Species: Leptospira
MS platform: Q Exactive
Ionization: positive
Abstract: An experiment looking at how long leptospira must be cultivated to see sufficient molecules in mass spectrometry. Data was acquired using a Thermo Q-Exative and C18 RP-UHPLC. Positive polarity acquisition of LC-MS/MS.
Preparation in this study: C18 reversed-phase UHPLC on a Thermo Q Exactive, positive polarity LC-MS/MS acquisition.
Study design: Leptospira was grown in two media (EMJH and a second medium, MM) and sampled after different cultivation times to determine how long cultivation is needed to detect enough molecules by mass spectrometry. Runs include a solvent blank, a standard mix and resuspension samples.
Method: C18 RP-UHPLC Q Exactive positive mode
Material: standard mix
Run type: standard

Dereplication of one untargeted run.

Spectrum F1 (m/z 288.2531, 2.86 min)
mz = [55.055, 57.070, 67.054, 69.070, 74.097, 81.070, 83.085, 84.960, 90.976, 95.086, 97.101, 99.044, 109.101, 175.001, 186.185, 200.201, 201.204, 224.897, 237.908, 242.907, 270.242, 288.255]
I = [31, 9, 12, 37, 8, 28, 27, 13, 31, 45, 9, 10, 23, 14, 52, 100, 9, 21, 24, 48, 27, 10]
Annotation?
The ion is C16H34NO3+. Estimated probability 0.98.
Peak assignments: 288.255 C16H34NO3+ (precursor); 270.242 C16H32NO2+ loss of H2O; 200.201 C12H26NO+ loss of C4H8O2; 186.185 C11H24NO+ loss of C5H10O2; 109.101 C8H13+ loss of C8H21NO3; 99.044 C5H7O2+ loss of C11H27NO; 97.101 C7H13+ loss of C9H21NO3; 95.086 C7H11+ loss of C9H23NO3; 83.085 C6H11+; 81.070 C6H9+; 74.097 C4H12N+; 69.070 C5H9+; 67.054 C5H7+; 57.070 C4H9+; 55.055 C4H7+

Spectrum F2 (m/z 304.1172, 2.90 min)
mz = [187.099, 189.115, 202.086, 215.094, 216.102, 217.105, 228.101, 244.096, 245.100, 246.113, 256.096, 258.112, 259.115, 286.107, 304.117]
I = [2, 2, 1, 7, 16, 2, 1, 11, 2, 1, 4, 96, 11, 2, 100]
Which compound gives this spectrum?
The ion is C16H18NO5+. Estimated probability 1.00.
Peak assignments: 304.117 C16H18NO5+ (precursor); 258.112 C15H16NO3+ loss of CH2O2; 256.096 C15H14NO3+ loss of CH4O2; 244.096 C14H14NO3+ loss of C2H4O2; 216.102 C13H14NO2+ loss of C3H4O3

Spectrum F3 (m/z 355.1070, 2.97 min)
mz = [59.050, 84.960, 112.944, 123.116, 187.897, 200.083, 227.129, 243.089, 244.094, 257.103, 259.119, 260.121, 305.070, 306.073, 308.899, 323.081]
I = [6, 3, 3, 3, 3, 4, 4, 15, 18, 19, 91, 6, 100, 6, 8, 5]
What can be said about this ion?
Likely formula C14H18N4O5S ([M+H]+, ion C14H19N4O5S+). Estimated probability 0.95.
Peak assignments: 323.081 C13H15N4O4S+ loss of CH4O; 305.070 C13H13N4O3S+ loss of CH6O2; 259.119 C13H15N4O2+ loss of CH4O3S; 257.103 C13H13N4O2+ loss of CH6O3S; 244.094 C12H12N4O2+•; 59.050 C3H7O+

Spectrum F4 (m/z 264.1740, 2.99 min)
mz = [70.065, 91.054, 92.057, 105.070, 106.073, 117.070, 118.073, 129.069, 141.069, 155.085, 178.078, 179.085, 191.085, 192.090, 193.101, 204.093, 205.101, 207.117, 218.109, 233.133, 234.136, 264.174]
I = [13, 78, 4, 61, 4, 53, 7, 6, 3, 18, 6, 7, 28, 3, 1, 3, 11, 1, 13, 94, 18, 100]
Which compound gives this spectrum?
C19H21N, seen as [M+H]+. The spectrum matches Nortriptyline, CNCCC=C1c2ccccc2CCc2ccccc21 (MSI level 2). (Benzenoids > Dibenzocycloheptenes).
Peak assignments: 264.174 C19H22N+ (precursor); 233.133 C18H17+ loss of CH5N; 218.109 C17H14+•; 207.117 C16H15+ loss of C3H7N; 205.101 C16H13+ loss of C3H9N; 193.101 C15H13+ loss of C4H9N; 191.085 C15H11+ loss of C4H11N; 179.085 C14H11+ loss of C5H11N; 155.085 C12H11+ loss of C7H11N; 141.069 C11H9+ loss of C8H13N; 129.069 C10H9+ loss of C9H13N; 117.070 C9H9+ loss of C10H13N; 105.070 C8H9+ loss of C11H13N; 91.054 C7H7+ benzyl/tropylium; 70.065 C4H8N+ loss of C15H14

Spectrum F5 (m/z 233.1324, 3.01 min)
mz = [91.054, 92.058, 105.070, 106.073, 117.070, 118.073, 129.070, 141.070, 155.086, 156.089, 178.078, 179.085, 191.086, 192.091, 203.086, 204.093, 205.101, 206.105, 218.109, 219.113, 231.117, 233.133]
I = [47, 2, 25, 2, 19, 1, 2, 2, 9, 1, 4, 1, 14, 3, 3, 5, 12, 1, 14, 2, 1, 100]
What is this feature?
The ion is C18H17+. Estimated probability 1.00. Co-elutes with F4, which gives this ion as a fragment: possibly formed in the source.
Peak assignments: 233.133 C18H17+ (precursor); 218.109 C17H14+•; 205.101 C16H13+ loss of C2H4; 204.093 C16H12+•; 203.086 C16H11+ loss of C2H6; 191.086 C15H11+ loss of C3H6; 155.086 C12H11+ loss of C6H6; 129.070 C10H9+ loss of C8H8; 117.070 C9H9+ loss of C9H8; 105.070 C8H9+ loss of C10H8; 91.054 C7H7+ loss of C11H10

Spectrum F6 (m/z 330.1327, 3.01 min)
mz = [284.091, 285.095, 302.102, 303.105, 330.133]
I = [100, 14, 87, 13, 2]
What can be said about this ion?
Likely formula C18H19NO5 ([M+H]+, ion C18H20NO5+). Estimated probability 0.98.
Peak assignments: 330.133 C18H20NO5+ (precursor); 302.102 C16H16NO5+ loss of C2H4; 284.091 C16H14NO4+ loss of C2H6O

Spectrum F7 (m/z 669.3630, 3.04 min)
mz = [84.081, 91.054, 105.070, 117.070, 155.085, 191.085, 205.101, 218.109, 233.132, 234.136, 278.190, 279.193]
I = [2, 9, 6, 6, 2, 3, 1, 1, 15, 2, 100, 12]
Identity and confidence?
The ion is C42H50N2NaO4+. Estimated probability 0.91.
Peak assignments: 278.190 C20H24N+; 233.132 C18H17+; 117.070 C9H9+; 105.070 C8H9+; 91.054 C7H7+
Structure candidates for C21H25NO2 [2M+Na]+, most likely first: 0.15 CN(C)CCCC1(OC=O)c2ccccc2CCc2ccccc21 (in silico); 0.85 other

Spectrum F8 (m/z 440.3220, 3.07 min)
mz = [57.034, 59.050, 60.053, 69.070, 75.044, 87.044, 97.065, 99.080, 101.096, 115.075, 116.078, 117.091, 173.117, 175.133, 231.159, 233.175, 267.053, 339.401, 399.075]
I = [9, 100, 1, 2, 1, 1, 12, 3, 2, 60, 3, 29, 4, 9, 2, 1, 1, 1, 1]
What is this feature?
Likely formula C21H42O8 ([M+NH4]+, ion C21H46NO8+). Class: Organooxygen compounds. Estimated probability 1.00.
Peak assignments: 175.133 C9H19O3+; 173.117 C9H17O3+; 117.091 C6H13O2+; 115.075 C6H11O2+; 97.065 C6H9O+; 59.050 C3H7O+; 57.034 C3H5O+
Structure candidates for C21H42O8 [M+NH4]+, most likely first: 0.10 CC(O)COC(C)COC(C)COC(C)COC(C)COC(C)COCC1CO1 (in silico); 0.03 CC(=O)COC(C)COC(C)COC(C)COC(C)COC(C)COC(C)CO (in silico); 0.87 other

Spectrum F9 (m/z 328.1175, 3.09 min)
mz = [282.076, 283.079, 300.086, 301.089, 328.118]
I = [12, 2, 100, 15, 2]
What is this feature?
Likely formula C18H17NO5 ([M+H]+, ion C18H18NO5+). Estimated probability 0.94.
Peak assignments: 328.118 C18H18NO5+ (precursor); 300.086 C16H14NO5+ loss of C2H4; 282.076 C16H12NO4+ loss of C2H6O

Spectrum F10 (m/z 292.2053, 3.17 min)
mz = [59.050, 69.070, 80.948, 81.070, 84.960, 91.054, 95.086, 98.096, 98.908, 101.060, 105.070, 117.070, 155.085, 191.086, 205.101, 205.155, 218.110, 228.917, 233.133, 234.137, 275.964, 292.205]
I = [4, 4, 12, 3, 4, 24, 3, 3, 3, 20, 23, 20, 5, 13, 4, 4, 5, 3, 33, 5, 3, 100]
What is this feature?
The ion is C21H26N+. Class: Dibenzocycloheptenes. Estimated probability 1.00.
Peak assignments: 292.205 C21H26N+ (precursor); 233.133 C18H17+ loss of C3H9N; 218.110 C17H14+•; 205.101 C16H13+ loss of C5H13N; 191.086 C15H11+ loss of C6H15N; 155.085 C12H11+ loss of C9H15N; 117.070 C9H9+ loss of C12H17N; 105.070 C8H9+ loss of C13H17N; 98.096 C6H12N+ loss of C15H14; 95.086 C7H11+ loss of C14H15N; 91.054 C7H7+; 81.070 C6H9+; 69.070 C5H9+

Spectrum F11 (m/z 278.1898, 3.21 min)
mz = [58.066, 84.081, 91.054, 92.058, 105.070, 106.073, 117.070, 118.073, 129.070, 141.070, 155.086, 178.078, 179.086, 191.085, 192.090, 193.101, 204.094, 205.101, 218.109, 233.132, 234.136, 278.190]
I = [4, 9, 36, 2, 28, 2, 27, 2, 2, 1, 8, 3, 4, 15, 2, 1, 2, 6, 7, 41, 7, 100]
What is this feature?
C20H23N, seen as [M+H]+. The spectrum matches Amitriptyline, CN(C)CCC=C1c2ccccc2CCc2ccccc21 (MSI level 2). Belongs to Benzenoids > Dibenzocycloheptenes.
Peak assignments: 278.190 C20H24N+ (precursor); 233.132 C18H17+ loss of C2H7N; 218.109 C17H14+•; 205.101 C16H13+ loss of C4H11N; 193.101 C15H13+ loss of C5H11N; 191.085 C15H11+ loss of C5H13N; 179.086 C14H11+ loss of C6H13N; 155.086 C12H11+ loss of C8H13N; 141.070 C11H9+ loss of C9H15N; 129.070 C10H9+ loss of C10H15N; 117.070 C9H9+ loss of C11H15N; 105.070 C8H9+ loss of C12H15N; 91.054 C7H7+ benzyl/tropylium; 84.081 C5H10N+ loss of C15H14; 58.066 C3H8N+ dimethyliminium

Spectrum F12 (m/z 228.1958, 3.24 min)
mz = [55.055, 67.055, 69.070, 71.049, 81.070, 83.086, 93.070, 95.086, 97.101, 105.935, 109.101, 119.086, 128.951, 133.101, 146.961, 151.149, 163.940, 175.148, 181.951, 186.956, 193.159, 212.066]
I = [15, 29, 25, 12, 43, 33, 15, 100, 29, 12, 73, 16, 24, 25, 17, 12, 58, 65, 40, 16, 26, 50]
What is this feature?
The ion is C13H26NO2+. Estimated probability 1.00.
Peak assignments: 193.159 C13H21O+ loss of H2O + NH3; 175.148 C13H19+ loss of 2 H2O + NH3; 151.149 C11H19+ loss of C2H7NO2; 133.101 C10H13+ loss of C3H13NO2; 119.086 C9H11+ loss of C4H15NO2; 109.101 C8H13+ loss of C5H13NO2; 97.101 C7H13+ loss of C6H13NO2; 95.086 C7H11+ loss of C6H15NO2; 93.070 C7H9+ loss of C6H17NO2; 83.086 C6H11+ loss of C7H15NO2; 81.070 C6H9+ loss of C7H17NO2; 71.049 C4H7O+ loss of C9H19NO; 69.070 C5H9+ loss of C8H17NO2; 67.055 C5H7+ loss of C8H19NO2; 55.055 C4H7+ loss of C9H19NO2
